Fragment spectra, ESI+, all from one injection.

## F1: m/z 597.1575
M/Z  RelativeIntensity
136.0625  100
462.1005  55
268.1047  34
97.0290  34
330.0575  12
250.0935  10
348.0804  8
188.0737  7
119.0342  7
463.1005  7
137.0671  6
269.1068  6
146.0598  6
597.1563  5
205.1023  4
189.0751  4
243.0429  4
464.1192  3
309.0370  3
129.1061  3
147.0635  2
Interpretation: C20H26N10O10P+; most likely C20H25N10O10P as [M+H]+. No structure assigned. Likely class: Purine nucleotides. (p = 0.97). Retention time: 1.3 min.
Peak assignments: 597.1563 precursor; 136.0625 C5H6N5+; 119.0342 C4H7O4+; 97.0290 C5H5O2+
Candidates for C20H25N10O10P [M+H]+, with the chance of each: Nc1ncnc2c1ncn2C1OC(COP(=O)(O)OC2C(CO)OC(n3cnc4c(N)ncnc43)C2O)C(O)C1O, p=0.46; Nc1ncnc2c1ncn2C1OC(COP(=O)(O)OC2C(O)C(CO)OC2n2cnc3c(N)ncnc32)C(O)C1O, p=0.18; Nc1ncnc2c1ncn2C1OC(COP(=O)(O)OCC2OC(n3cnc4c(N)ncnc43)C(O)C2O)C(O)C1O, p=0.03; Nc1ncnc2c1ncn2C1OC(CO)C(OP(=O)(O)OC2C(CO)OC(n3cnc4c(N)ncnc43)C2O)C1O, p=0.03; something else, p=0.30

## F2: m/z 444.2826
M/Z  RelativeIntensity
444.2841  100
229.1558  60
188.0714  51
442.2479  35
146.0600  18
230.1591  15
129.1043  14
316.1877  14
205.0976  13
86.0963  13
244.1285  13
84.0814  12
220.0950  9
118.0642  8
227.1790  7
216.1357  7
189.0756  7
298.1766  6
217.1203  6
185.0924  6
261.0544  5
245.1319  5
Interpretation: C20H38N5O6+; most likely C20H37N5O6 as [M+H]+. No structure assigned. (p = 0.94). Retention time: 1.4 min.
Peak assignments: 444.2841 precursor; 316.1877 C14H26N3O5+; 298.1766 C14H24N3O4+; 244.1285 C10H18N3O4+; 229.1558 C11H21N2O3+; 227.1790 C17H23+; 217.1203 C12H15N3O+•; 216.1357 C9H18N3O3+; 205.0976 C11H13N2O2+; 188.0714 C11H10NO2+; 185.0924 C8H13N2O3+; 146.0600 C9H8NO+; 86.0963 C5H12N+; 84.0814 C5H10N+

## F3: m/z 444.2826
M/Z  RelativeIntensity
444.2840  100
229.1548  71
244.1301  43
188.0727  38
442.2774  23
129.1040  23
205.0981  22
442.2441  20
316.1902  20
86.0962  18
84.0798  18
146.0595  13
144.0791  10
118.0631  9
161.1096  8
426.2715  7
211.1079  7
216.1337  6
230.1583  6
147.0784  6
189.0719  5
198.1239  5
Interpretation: C20H38N5O6+; most likely C20H37N5O6 as [M+H]+. No structure assigned. (p = 0.96). Retention time: 1.4 min.
Peak assignments: 426.2715 C20H36N5O5+ (H2O lost); 244.1301 C10H18N3O4+; 229.1548 C11H21N2O3+; 216.1337 C9H18N3O3+; 211.1079 C10H15N2O3+; 205.0981 C11H13N2O2+; 198.1239 C9H16N3O2+; 146.0595 C9H8NO+; 86.0962 C5H12N+

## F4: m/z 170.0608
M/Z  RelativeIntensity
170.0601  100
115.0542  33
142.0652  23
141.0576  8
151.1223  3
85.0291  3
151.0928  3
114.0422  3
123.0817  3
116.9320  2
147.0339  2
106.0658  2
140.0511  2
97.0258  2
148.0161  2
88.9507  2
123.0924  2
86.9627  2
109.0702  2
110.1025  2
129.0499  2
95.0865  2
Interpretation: C11H8NO+; most likely C11H7NO as [M+H]+. No structure assigned. (p = 0.99). Retention time: 1.2 min.
Peak assignments: 170.0601 precursor; 142.0652 C10H8N+ (CO lost); 141.0576 C10H7N+•; 115.0542 C9H7+ (C2HNO lost)
Candidates, with the chance of each: 3-amino-2-naphthoic acid, Nc1cc2ccccc2cc1C(=O)O as [M+H-H2O]+, p=0.07; furoquinoline, c1cnc2c(c1)ccc1occc12 as [M+H]+, p=0.05; c1cnc2cc3coccc-3c2c1 as [M+H]+, p=0.03; something else, p=0.85

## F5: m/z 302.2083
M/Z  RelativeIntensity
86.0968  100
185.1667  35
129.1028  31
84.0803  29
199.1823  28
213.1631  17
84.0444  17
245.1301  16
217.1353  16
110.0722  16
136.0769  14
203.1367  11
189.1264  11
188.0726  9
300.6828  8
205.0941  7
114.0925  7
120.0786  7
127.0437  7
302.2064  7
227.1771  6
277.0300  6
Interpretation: Ion formula C14H28N3O4+; adduct and structure open. (p = 0.94). Retention time: 1.4 min.
Peak assignments: 302.2064 precursor; 227.1771 C12H23N2O2+ (C2H5NO2 lost); 217.1353 C13H17N2O+ (CH11NO3 lost); 189.1264 C11H15N3+•; 136.0769 C8H10NO+; 129.1028 C6H13N2O+; 114.0925 C6H12NO+; 110.0722 C5H8N3+; 86.0968 C5H12N+; 84.0803 C5H10N+; 84.0444 C4H6NO+
Candidates for C14H27N3O4 [M+H]+, with the chance of each: Leu-Ile-Gly, CCC(C)C(NC(=O)C(N)CC(C)C)C(=O)NCC(=O)O, p=0.07; Ile-Val-Ala, CCC(C)C(N)C(=O)NC(C(=O)NC(C)C(=O)O)C(C)C, p=0.06; Leu-Val-Ala, CC(C)CC(N)C(=O)NC(C(=O)NC(C)C(=O)O)C(C)C, p=0.05; Val-Ile-Ala, CCC(C)C(NC(=O)C(N)C(C)C)C(=O)NC(C)C(=O)O, p=0.05; Ile-Gly-Ile, CCC(C)C(N)C(=O)NCC(=O)NC(C(=O)O)C(C)CC, p=0.05; something else, p=0.72

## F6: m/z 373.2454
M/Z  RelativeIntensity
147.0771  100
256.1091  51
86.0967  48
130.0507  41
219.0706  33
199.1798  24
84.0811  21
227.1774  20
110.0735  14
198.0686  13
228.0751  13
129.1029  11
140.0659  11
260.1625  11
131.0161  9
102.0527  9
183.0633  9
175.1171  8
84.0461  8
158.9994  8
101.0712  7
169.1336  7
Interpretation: C17H33N4O5+; most likely C17H32N4O5 as [M+H]+. No structure assigned. (p = 0.96). Retention time: 2.1 min.
Peak assignments: 228.0751 C9H12N2O5+•; 199.1798 C11H23N2O+; 198.0686 C13H10O2+•; 169.1336 C9H17N2O+; 147.0771 C5H11N2O3+; 130.0507 C5H8NO3+; 129.1029 C6H13N2O+; 101.0712 C4H9N2O+; 86.0967 C5H12N+; 84.0811 C5H10N+

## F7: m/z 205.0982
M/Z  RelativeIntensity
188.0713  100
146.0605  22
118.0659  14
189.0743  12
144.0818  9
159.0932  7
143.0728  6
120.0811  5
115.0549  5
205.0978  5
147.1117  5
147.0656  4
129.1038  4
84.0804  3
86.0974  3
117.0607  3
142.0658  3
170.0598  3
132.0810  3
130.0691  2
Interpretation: [M+H]+ of C11H12N2O2. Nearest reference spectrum Tryptophan, c1(CC(N)C(=O)O)c[nH]c2ccccc12; the fit is partial, so an isomer is as likely. Could also be O=C(O)CNCc1c[nH]c2ccccc12. Class: Organoheterocyclic compounds > Indoles and derivatives. Retention time: 1.6 min.
Peak assignments: 205.0978 precursor; 188.0713 C11H10NO2+ (NH3 lost); 170.0598 C11H8NO+ (H2O + NH3 lost); 146.0605 C9H8NO+ (C2H5NO lost); 144.0818 C10H10N+ (CH3NO2 lost); 142.0658 C10H8N+ (CH5NO2 lost); 132.0810 C9H10N+ (C2H3NO2 lost); 118.0659 C8H8N+ (C3H5NO2 lost); 115.0549 C9H7+ (C2H6N2O2 lost)

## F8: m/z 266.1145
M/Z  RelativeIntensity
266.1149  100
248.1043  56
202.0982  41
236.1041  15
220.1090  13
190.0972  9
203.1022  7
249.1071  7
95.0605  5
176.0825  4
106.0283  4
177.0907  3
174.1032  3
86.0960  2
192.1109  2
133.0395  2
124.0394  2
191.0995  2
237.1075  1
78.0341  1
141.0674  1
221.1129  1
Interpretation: C12H16N3O4+; most likely C12H15N3O4 as [M+H]+. No structure assigned. (p = 0.89). Retention time: 1.9 min.
Peak assignments: 266.1149 precursor; 248.1043 C12H14N3O3+ (H2O lost); 236.1041 C11H14N3O3+ (CH2O lost); 220.1090 C11H14N3O2+ (CH2O2 lost); 202.0982 C11H12N3O+ (CH2O2 + H2O lost); 190.0972 C10H12N3O+ (C2H4O3 lost); 177.0907 C11H13O2+ (CH3N3O2 lost); 176.0825 C9H10N3O+ (C3H6O3 lost); 174.1032 C10H12N3+ (C2H4O4 lost); 106.0283 C6H4NO+; 95.0605 C5H7N2+

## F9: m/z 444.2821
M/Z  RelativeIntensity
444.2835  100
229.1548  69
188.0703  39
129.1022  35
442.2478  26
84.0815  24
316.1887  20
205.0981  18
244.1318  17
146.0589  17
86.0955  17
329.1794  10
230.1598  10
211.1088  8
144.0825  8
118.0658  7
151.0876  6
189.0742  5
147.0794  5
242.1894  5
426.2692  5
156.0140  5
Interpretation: C20H38N5O6+; most likely C20H37N5O6 as [M+H]+. No structure assigned. (p = 0.95). Retention time: 1.4 min.
Peak assignments: 444.2835 precursor; 426.2692 C20H36N5O5+ (H2O lost); 242.1894 C17H24N+; 229.1548 C11H21N2O3+; 211.1088 C10H15N2O3+; 205.0981 C11H13N2O2+; 188.0703 C11H10NO2+; 151.0876 C8H11N2O+; 146.0589 C7H6N4+•; 129.1022 C6H13N2O+; 118.0658 C8H8N+; 84.0815 C5H10N+

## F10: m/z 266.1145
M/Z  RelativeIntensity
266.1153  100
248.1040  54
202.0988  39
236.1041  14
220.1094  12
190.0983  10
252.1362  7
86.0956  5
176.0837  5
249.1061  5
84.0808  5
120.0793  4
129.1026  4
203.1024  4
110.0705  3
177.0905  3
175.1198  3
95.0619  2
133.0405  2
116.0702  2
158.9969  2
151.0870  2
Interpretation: C12H16N3O4+; most likely C12H15N3O4 as [M+H]+. No structure assigned. (p = 0.87). Retention time: 1.6 min.
Peak assignments: 266.1153 precursor; 248.1040 C12H14N3O3+ (H2O lost); 236.1041 C11H14N3O3+ (CH2O lost); 220.1094 C11H14N3O2+ (CH2O2 lost); 202.0988 C11H12N3O+ (CH2O2 + H2O lost); 190.0983 C10H12N3O+ (C2H4O3 lost); 177.0905 C11H13O2+ (CH3N3O2 lost); 133.0405 C7H5N2O+; 129.1026 C6H13N2O+; 110.0705 C5H8N3+; 86.0956 C5H12N+; 84.0808 C5H10N+

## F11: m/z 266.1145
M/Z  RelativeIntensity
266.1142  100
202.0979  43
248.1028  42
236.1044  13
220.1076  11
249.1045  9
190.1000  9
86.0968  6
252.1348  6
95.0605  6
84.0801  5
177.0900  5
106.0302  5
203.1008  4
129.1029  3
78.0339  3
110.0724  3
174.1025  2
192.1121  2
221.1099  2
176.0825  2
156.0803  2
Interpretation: C12H16N3O4+; most likely C12H15N3O4 as [M+H]+. No structure assigned. (p = 0.88). Retention time: 1.7 min.
Peak assignments: 266.1142 precursor; 248.1028 C12H14N3O3+ (H2O lost); 236.1044 C11H14N3O3+ (CH2O lost); 220.1076 C11H14N3O2+ (CH2O2 lost); 202.0979 C11H12N3O+ (CH2O2 + H2O lost); 177.0900 C9H11N3O+•; 176.0825 C9H10N3O+ (C3H6O3 lost); 174.1025 C10H12N3+ (C2H4O4 lost); 156.0803 C11H10N+; 129.1029 C6H13N2O+; 95.0605 C5H7N2+; 86.0968 C5H12N+; 84.0801 C5H10N+; 78.0339 C5H4N+

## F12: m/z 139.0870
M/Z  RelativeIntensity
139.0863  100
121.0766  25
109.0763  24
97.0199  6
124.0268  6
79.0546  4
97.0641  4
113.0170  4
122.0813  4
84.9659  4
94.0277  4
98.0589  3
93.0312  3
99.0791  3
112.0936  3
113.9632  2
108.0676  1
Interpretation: C7H11N2O+; most likely C7H10N2O as [M+H]+. No structure assigned. (p = 0.93). Retention time: 1.6 min.
Peak assignments: 139.0863 precursor; 121.0766 C7H9N2+ (H2O lost); 109.0763 C6H9N2+ (CH2O lost); 97.0641 C6H9O+ (CH2N2 lost); 79.0546 C6H7+ (CH4N2O lost)
Candidates for C7H10N2O [M+H]+, with the chance of each: 2-methyl-3,5,7,7a-tetrahydrofuro[3,4-d]pyrimidine, CC1=NC2COCC2=CN1, p=0.14; 2-(6-methylpyrazin-2-yl)ethanol, Cc1cncc(CCO)n1, p=0.06; 4,4a,5,8-tetrahydro-2H-pyrido[2,3-d][1,3]oxazine, C1=CNC2=NCOCC2C1, p=0.04; something else, p=0.76

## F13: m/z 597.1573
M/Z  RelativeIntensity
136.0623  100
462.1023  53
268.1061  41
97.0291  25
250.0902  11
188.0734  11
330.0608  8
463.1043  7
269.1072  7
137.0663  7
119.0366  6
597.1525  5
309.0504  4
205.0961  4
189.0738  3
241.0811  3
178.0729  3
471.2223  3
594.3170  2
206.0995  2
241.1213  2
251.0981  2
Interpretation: C20H26N10O10P+; most likely C20H25N10O10P as [M+H]+. No structure assigned. Likely class: Purine nucleotides. (p = 0.97). Retention time: 1.3 min.
Peak assignments: 597.1525 precursor; 136.0623 C5H6N5+; 97.0291 C5H5O2+
Candidates for C20H25N10O10P [M+H]+, with the chance of each: Nc1ncnc2c1ncn2C1OC(COP(=O)(O)OC2C(CO)OC(n3cnc4c(N)ncnc43)C2O)C(O)C1O, p=0.46; Nc1ncnc2c1ncn2C1OC(COP(=O)(O)OC2C(O)C(CO)OC2n2cnc3c(N)ncnc32)C(O)C1O, p=0.18; Nc1ncnc2c1ncn2C1OC(COP(=O)(O)OCC2OC(n3cnc4c(N)ncnc43)C(O)C2O)C(O)C1O, p=0.03; Nc1ncnc2c1ncn2C1OC(CO)C(OP(=O)(O)OC2C(CO)OC(n3cnc4c(N)ncnc43)C2O)C1O, p=0.03; something else, p=0.30

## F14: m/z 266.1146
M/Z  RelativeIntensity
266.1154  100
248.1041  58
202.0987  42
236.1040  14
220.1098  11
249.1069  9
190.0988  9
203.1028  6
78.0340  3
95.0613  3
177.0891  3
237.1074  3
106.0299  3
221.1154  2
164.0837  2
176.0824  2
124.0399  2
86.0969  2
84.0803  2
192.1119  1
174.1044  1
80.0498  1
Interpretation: C12H16N3O4+; most likely C12H15N3O4 as [M+H]+. No structure assigned. (p = 0.77). Retention time: 1.9 min.
Peak assignments: 266.1154 precursor; 248.1041 C12H14N3O3+ (H2O lost); 236.1040 C11H14N3O3+ (CH2O lost); 220.1098 C11H14N3O2+ (CH2O2 lost); 202.0987 C11H12N3O+ (CH2O2 + H2O lost); 190.0988 C10H12N3O+ (C2H4O3 lost); 176.0824 C9H10N3O+ (C3H6O3 lost); 106.0299 C6H4NO+; 95.0613 C5H7N2+; 78.0340 C5H4N+

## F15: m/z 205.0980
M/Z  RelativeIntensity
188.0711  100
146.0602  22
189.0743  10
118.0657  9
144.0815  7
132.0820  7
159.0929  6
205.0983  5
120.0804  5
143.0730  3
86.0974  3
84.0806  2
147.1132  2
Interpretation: C11H12N2O2, seen as [M+H]+. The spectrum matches Tryptophan, O=C(O)C(N)Cc1c[nH]c2ccccc12 (MSI level 2). Alternative with the same formula: O=C(O)CNCc1c[nH]c2ccccc12. Belongs to Organoheterocyclic compounds > Indoles and derivatives. Retention time: 1.6 min.
Peak assignments: 205.0983 precursor; 188.0711 C11H10NO2+ (NH3 lost); 159.0929 C10H11N2+ (CH2O2 lost); 146.0602 C9H8NO+ (C2H5NO lost); 144.0815 C10H10N+ (CH3NO2 lost); 132.0820 C9H10N+ (C2H3NO2 lost); 118.0657 C8H8N+ (C3H5NO2 lost)

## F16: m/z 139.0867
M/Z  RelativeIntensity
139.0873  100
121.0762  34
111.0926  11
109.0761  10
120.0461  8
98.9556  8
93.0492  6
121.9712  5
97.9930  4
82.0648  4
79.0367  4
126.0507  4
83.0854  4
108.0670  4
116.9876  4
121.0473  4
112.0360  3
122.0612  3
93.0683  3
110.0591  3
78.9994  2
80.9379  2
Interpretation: C7H11N2O+; most likely C7H10N2O as [M+H]+. No structure assigned. (p = 0.93). Retention time: 1.7 min.
Peak assignments: 139.0873 precursor; 122.0612 C7H8NO+ (NH3 lost); 121.0762 C7H9N2+ (H2O lost); 111.0926 C6H11N2+ (CO lost); 109.0761 C6H9N2+ (CH2O lost); 83.0854 C6H11+ (CN2O lost); 82.0648 C5H8N+ (C2H3NO lost)

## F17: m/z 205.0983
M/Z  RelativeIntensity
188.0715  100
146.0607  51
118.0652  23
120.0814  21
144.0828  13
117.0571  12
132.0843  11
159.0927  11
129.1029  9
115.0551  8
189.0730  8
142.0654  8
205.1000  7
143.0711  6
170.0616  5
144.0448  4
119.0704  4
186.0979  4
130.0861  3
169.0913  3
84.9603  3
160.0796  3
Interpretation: Formula C11H12N2O2, ion [M+H]+. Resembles Tryptophan (NC(Cc1c[nH]c2ccccc12)C(=O)O) but not peak for peak; possibly an isomer. Ambiguous: O=C(O)CNCc1c[nH]c2ccccc12 fits too. Class: Organoheterocyclic compounds > Indoles and derivatives. Retention time: 1.6 min.
Peak assignments: 205.1000 precursor; 188.0715 C11H10NO2+ (NH3 lost); 159.0927 C10H11N2+ (CH2O2 lost); 146.0607 C9H8NO+ (C2H5NO lost); 142.0654 C10H8N+ (CH5NO2 lost); 118.0652 C8H8N+ (C3H5NO2 lost); 117.0571 C8H7N+•; 115.0551 C9H7+ (C2H6N2O2 lost)

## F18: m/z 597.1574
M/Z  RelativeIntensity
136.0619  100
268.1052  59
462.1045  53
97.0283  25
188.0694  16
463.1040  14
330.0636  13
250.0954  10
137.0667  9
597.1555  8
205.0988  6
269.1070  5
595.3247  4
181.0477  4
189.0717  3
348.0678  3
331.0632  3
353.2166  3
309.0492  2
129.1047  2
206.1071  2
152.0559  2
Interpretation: C20H26N10O10P+; most likely C20H25N10O10P as [M+H]+. No structure assigned. Likely class: Purine nucleotides. (p = 0.98). Retention time: 1.3 min.
Peak assignments: 597.1555 precursor; 136.0619 C5H6N5+; 97.0283 C5H5O2+
Candidates for C20H25N10O10P [M+H]+, with the chance of each: Nc1ncnc2c1ncn2C1OC(COP(=O)(O)OC2C(CO)OC(n3cnc4c(N)ncnc43)C2O)C(O)C1O, p=0.46; Nc1ncnc2c1ncn2C1OC(COP(=O)(O)OC2C(O)C(CO)OC2n2cnc3c(N)ncnc32)C(O)C1O, p=0.18; Nc1ncnc2c1ncn2C1OC(COP(=O)(O)OCC2OC(n3cnc4c(N)ncnc43)C(O)C2O)C(O)C1O, p=0.03; Nc1ncnc2c1ncn2C1OC(CO)C(OP(=O)(O)OC2C(CO)OC(n3cnc4c(N)ncnc43)C2O)C1O, p=0.03; something else, p=0.30

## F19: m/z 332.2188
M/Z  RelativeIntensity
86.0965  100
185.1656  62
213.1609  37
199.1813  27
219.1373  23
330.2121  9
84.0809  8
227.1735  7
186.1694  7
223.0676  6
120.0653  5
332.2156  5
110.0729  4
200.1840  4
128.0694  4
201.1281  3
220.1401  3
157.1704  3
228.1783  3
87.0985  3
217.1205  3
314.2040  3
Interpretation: C15H30N3O5+; most likely C15H29N3O5 as [M+H]+. No structure assigned. Likely class: Polypeptides. (p = 0.98). Retention time: 1.6 min.
Peak assignments: 332.2156 precursor; 213.1609 C11H21N2O2+; 199.1813 C11H23N2O+; 185.1656 C10H21N2O+; 120.0653 C4H10NO3+; 86.0965 C5H12N+; 84.0809 C5H10N+
Candidates for C15H29N3O5 [M+H]+, with the chance of each: Ile-Val-Thr, CCC(C)C(N)C(=O)NC(C(=O)NC(C(=O)O)C(C)O)C(C)C, p=0.26; Leu-Val-Thr, CC(C)CC(N)C(=O)NC(C(=O)NC(C(=O)O)C(C)O)C(C)C, p=0.21; something else, p=0.53

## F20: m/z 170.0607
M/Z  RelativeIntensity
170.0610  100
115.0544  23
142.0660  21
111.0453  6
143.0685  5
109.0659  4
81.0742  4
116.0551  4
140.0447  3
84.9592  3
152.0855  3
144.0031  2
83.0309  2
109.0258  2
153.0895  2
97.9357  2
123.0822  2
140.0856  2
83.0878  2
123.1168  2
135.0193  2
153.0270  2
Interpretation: C11H8NO+; most likely C11H7NO as [M+H]+. No structure assigned. (p = 0.93). Retention time: 1.2 min.
Peak assignments: 170.0610 precursor; 142.0660 C10H8N+ (CO lost); 115.0544 C9H7+ (C2HNO lost)

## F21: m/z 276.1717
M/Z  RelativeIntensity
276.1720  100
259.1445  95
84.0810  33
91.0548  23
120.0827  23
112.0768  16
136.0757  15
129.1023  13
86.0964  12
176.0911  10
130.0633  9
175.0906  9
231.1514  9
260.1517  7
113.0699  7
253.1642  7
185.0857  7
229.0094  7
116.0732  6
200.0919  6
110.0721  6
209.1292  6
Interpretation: Ion formula C15H22N3O2+; adduct and structure open. Likely class: Carboxylic acids and derivatives. (p = 1.00). Retention time: 1.2 min.
Peak assignments: 276.1720 precursor; 259.1445 C15H19N2O2+ (NH3 lost); 209.1292 C11H17N2O2+ (C4H5N lost); 136.0757 C8H10NO+; 129.1023 C6H13N2O+; 112.0768 C6H10NO+; 110.0721 C5H8N3+; 91.0548 C7H7+; 86.0964 C5H12N+; 84.0810 C5H10N+
Candidates for C15H21N3O2 [M+H]+, with the chance of each: 3-(4-aminobutyl)-6-benzylpiperazine-2,5-dione, NCCCCC1NC(=O)C(Cc2ccccc2)NC1=O, p=0.41; something else, p=0.59

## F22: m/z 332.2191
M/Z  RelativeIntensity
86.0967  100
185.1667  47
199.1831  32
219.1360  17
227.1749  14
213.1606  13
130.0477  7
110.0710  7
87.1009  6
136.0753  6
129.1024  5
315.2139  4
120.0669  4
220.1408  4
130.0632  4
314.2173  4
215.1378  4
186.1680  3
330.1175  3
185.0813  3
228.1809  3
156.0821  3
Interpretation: C15H30N3O5+; most likely C15H29N3O5 as [M+H]+. No structure assigned. Likely class: Polypeptides. (p = 0.95). Retention time: 1.6 min.
Peak assignments: 227.1749 C12H23N2O2+; 219.1360 C12H17N3O+•; 213.1606 C11H21N2O2+; 136.0753 C8H10NO+; 129.1024 C6H13N2O+; 110.0710 C5H8N3+; 86.0967 C5H12N+
Candidates for C15H29N3O5 [M+H]+, with the chance of each: Ile-Val-Thr, CCC(C)C(N)C(=O)NC(C(=O)NC(C(=O)O)C(C)O)C(C)C, p=0.26; Leu-Val-Thr, CC(C)CC(N)C(=O)NC(C(=O)NC(C(=O)O)C(C)O)C(C)C, p=0.21; something else, p=0.53

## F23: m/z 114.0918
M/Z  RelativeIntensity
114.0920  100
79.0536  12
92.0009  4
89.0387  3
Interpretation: Ion formula C6H12NO+; adduct and structure open. (p = 0.98). Retention time: 1.5 min.
Peak assignments: 114.0920 precursor; 79.0536 C6H7+ (H2O + NH3 lost)

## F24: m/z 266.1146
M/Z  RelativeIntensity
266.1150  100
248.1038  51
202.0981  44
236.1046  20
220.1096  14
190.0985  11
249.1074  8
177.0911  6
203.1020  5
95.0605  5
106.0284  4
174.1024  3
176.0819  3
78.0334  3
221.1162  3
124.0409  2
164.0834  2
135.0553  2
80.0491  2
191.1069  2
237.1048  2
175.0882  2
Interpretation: C12H16N3O4+; most likely C12H15N3O4 as [M+H]+. No structure assigned. (p = 0.89). Retention time: 1.9 min.
Peak assignments: 266.1150 precursor; 248.1038 C12H14N3O3+ (H2O lost); 236.1046 C11H14N3O3+ (CH2O lost); 220.1096 C11H14N3O2+ (CH2O2 lost); 202.0981 C11H12N3O+ (CH2O2 + H2O lost); 190.0985 C10H12N3O+ (C2H4O3 lost); 177.0911 C11H13O2+ (CH3N3O2 lost); 176.0819 C9H10N3O+ (C3H6O3 lost); 174.1024 C10H12N3+ (C2H4O4 lost); 106.0284 C6H4NO+; 95.0605 C5H7N2+; 78.0334 C5H4N+

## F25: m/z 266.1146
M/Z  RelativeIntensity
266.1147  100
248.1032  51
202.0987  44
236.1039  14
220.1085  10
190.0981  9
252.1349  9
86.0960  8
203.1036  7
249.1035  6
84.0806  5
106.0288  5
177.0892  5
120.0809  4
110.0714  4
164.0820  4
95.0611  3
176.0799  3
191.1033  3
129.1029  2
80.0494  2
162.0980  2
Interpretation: C12H16N3O4+; most likely C12H15N3O4 as [M+H]+. No structure assigned. (p = 0.88). Retention time: 1.6 min.
Peak assignments: 266.1147 precursor; 248.1032 C12H14N3O3+ (H2O lost); 236.1039 C11H14N3O3+ (CH2O lost); 220.1085 C11H14N3O2+ (CH2O2 lost); 202.0987 C11H12N3O+ (CH2O2 + H2O lost); 190.0981 C10H12N3O+ (C2H4O3 lost); 164.0820 C8H10N3O+; 129.1029 C6H13N2O+; 120.0809 C8H10N+; 110.0714 C5H8N3+; 106.0288 C6H4NO+; 95.0611 C5H7N2+; 86.0960 C5H12N+; 84.0806 C5H10N+; 80.0494 C5H6N+

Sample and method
Organism or sample type: Eggerthella lenta
MS platform: maXis
Preparation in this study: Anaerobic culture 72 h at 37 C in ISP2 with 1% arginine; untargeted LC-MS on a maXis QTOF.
Strain: AB8n2
Medium: ISP2 with 1% arginine
Method: maXis
Time: 72 h
Setting: anaerobic, 37 C
Data set: UCSF E lenta cultures of 30 isolates
Repository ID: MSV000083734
